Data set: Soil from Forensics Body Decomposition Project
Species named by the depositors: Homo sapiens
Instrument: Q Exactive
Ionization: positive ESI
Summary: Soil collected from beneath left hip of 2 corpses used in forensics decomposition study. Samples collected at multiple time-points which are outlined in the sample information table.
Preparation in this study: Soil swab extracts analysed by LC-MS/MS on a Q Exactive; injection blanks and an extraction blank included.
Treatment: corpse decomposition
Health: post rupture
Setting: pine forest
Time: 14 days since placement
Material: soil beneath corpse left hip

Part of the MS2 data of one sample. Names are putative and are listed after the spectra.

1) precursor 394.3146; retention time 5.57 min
strong (>30%): 89.060 [C4H9O2+] 195.123 [C8H19O5+ (loss of C12H25NO)] 133.086 349.294 [C19H41O5+ (loss of CH3NO)]
medium (5-30%): 131.118 114.092 85.102 [C6H13+] 177.112 [C8H17O4+] 350.298 196.126 151.096 [C6H15O4+] 107.071 [C4H11O3+] 95.086 [C7H11+] 81.070 [C6H9+] 90.063
weak (<5%): 97.102 [C7H13+] 99.081 [C6H11O+] 109.101 [C8H13+] 83.086 [C6H11+] 377.305 121.101 223.117 [C9H19O6+ (loss of C11H25N)] 243.232 [C15H31O2+ (loss of C5H13NO4)] 107.086 134.089 336.326 93.070 205.107
2) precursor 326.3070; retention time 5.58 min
strong (>30%): 90.055 [C3H8NO2+] 310.175 326.306 [C20H40NO2+ precursor] 95.086 [C7H11+] 81.070 [C6H9+] 109.101 [C8H13+] 83.086 [C6H11+]
medium (5-30%): 97.102 [C7H13+] 309.277 311.178 267.120 121.101 123.117 [C9H15+] 186.221 [C12H28N+ (loss of C8H12O2)] 135.117 253.104 93.070 [C7H9+] 281.135 239.089 107.086 [C8H11+] 151.087 308.266 96.089 308.295 [C20H38NO+ (loss of H2O)] 307.263 254.111 110.105 85.102 [C6H13+]
3) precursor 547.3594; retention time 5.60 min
strong (>30%): 547.360 [C30H52NaO7+ precursor]
medium (5-30%): 319.224 [C18H32NaO3+] 119.086 [C9H11+] 375.250 [C21H36NaO4+ (loss of C9H16O3)] 200.237 109.101 [C8H13+] 95.086 [C7H11+]
weak (<5%): 320.227 81.070 [C6H9+] 251.125 [C12H20NaO4+] 376.254 229.143 [C12H21O4+] 93.070 [C7H9+] 121.101 83.086 [C6H11+] 195.099 [C9H16NaO3+] 133.065 [C9H9O+] 107.086 [C8H11+] 135.117 173.117 [C9H17O3+] 133.101 267.120 [C12H20NaO5+] 201.241 97.102 [C7H13+] 91.055 [C7H7+] 123.117 [C9H15+] 79.055 [C6H7+] 105.070 [C8H9+]
4) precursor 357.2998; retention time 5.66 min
strong (>30%): 121.101 95.086 [C7H11+] 265.252 [C18H33O+ (loss of C3H8O3)] 135.117 247.242 [C18H31+ (loss of C3H10O4)] 339.289 [C21H39O3+ (loss of H2O)] 81.070 [C6H9+] 83.086 [C6H11+] 109.101 [C8H13+] 97.102 [C7H13+] 149.132 [C11H17+] 107.086 [C8H11+] 93.070 [C7H9+]
medium (5-30%): 123.117 [C9H15+] 111.117 [C8H15+] 97.065 [C6H9O+] 340.292 266.256 342.143 248.245 118.086 163.148 [C12H19+ (loss of C9H22O4)] 79.055 111.081 [C7H11O+] 85.102 [C6H13+] 151.148 [C11H19+] 136.120 165.164 [C12H21+ (loss of C9H20O4)]
5) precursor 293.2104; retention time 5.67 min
strong (>30%): 293.211 [C18H29O3+ precursor] 151.112 [C10H15O+ (loss of C8H14O2)] 95.050 [C6H7O+ (loss of C12H22O2)] 277.216 95.086 [C7H11+ (loss of C11H18O3)] 81.070 [C6H9+]
medium (5-30%): 275.200 [C18H27O2+ (loss of H2O)] 163.112 [C11H15O+ (loss of C7H14O2)] 109.101 [C8H13+ (loss of C10H16O3)] 93.070 [C7H9+] 83.086 [C6H11+] 107.086 [C8H11+ (loss of C10H18O3)] 223.133 [C13H19O3+ (loss of C5H10)] 99.081 [C6H11O+ (loss of C12H18O2)] 179.143 [C12H19O+ (loss of C6H10O2)] 97.102 [C7H13+ (loss of C11H16O3)] 119.086 [C9H11+ (loss of C9H18O3)] 165.127 [C11H17O+ (loss of C7H12O2)] 133.101 149.096 [C10H13O+ (loss of C8H16O2)] 121.101 177.127 [C12H17O+ (loss of C6H12O2)] 135.117 105.070 [C8H9+ (loss of C10H20O3)] 79.055 [C6H7+] 125.096 [C8H13O+ (loss of C10H16O2)] 123.080 [C8H11O+ (loss of C10H18O2)] 91.055 [C7H7+]
6) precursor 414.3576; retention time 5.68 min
strong (>30%): 104.071 [C4H10NO2+]
medium (5-30%): 97.102 [C7H13+] 83.086 [C6H11+] 102.055 [C4H8NO2+] 396.347 [C24H46NO3+ (loss of H2O)] 111.117 [C8H15+] 293.284 [C20H37O+ (loss of C4H11NO3)]
weak (<5%): 105.074 85.102 397.350 95.086 81.070 125.133 275.273
7) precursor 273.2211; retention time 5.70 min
strong (>30%): 273.221 [C19H29O+ precursor]
medium (5-30%): 201.164 [C15H21+ (loss of C4H8O)] 258.197 [C18H26O+•]
weak (<5%): 97.065 [C6H9O+ (loss of C13H20)] 135.080 [C9H11O+ (loss of C10H18)] 145.101 [C11H13+ (loss of C8H16O)] 111.081 [C7H11O+ (loss of C12H18)] 109.101 [C8H13+ (loss of C11H16O)] 95.086 [C7H11+ (loss of C12H18O)] 202.167 121.101 149.096 [C10H13O+ (loss of C9H16)] 163.112 [C11H15O+ (loss of C8H14)] 255.211 [C19H27+ (loss of H2O)] 121.065 [C8H9O+ (loss of C11H20)] 107.086 [C8H11+ (loss of C11H18O)] 177.164 [C13H21+ (loss of C6H8O)] 119.086 [C9H11+ (loss of C10H18O)] 159.117 [C12H15+ (loss of C7H14O)] 81.070 [C6H9+ (loss of C13H20O)] 123.081 [C8H11O+ (loss of C11H18)] 105.070 [C8H9+ (loss of C11H20O)] 147.119 259.201 199.148 [C15H19+ (loss of C4H10O)] 189.167 203.143 [C14H19O+ (loss of C5H10)] 175.148 [C13H19+ (loss of C6H10O)]
8) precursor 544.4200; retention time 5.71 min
strong (>30%): 109.102 [C8H13+] 229.143 [C12H21O4+] 95.086 [C7H11+] 81.070 [C6H9+] 313.273 [C19H37O3+] 173.119 [C12H15N+•] 133.101 121.101 83.086 [C6H11+] 93.070 [C7H9+]
medium (5-30%): 107.086 [C8H11+] 135.119 97.103 123.117 [C9H15+] 119.087 337.273 [C21H37O3+] 151.112 [C10H15O+] 105.072 230.147 79.055 [C6H7+] 125.096 [C8H13O+] 491.377 [C30H51O5+ (loss of 2 H2O + NH3)] 85.102 [C6H13+] 200.237 [C13H30N+] 155.107 [C9H15O2+] 147.117 [C11H15+] 137.098 511.361

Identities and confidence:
1 (394.3146): Ion formula C20H44NO6+; adduct and structure open. Class: Carboxylic acids and derivatives.
2 (326.3070): Ion formula C20H40NO2+; adduct and structure open. Confidence 1.00.
3 (547.3594): C30H52NaO7+; most likely C30H52O7 as [M+Na]+. No structure assigned. Confidence 0.93.
4 (357.2998): C21H40O4, seen as [M+H]+: MG 18:1.
5 (293.2104): Ion formula C18H29O3+; adduct and structure open.
6 (414.3576): Ion formula C24H48NO4+; adduct and structure open. Class: Carboxylic acids and derivatives. Confidence 1.00.
7 (273.2211): C19H29O+; most likely C19H28O as [M+H]+. No structure assigned.
8 (544.4200): Ion formula C30H58NO7+; adduct and structure open. Confidence 0.99.
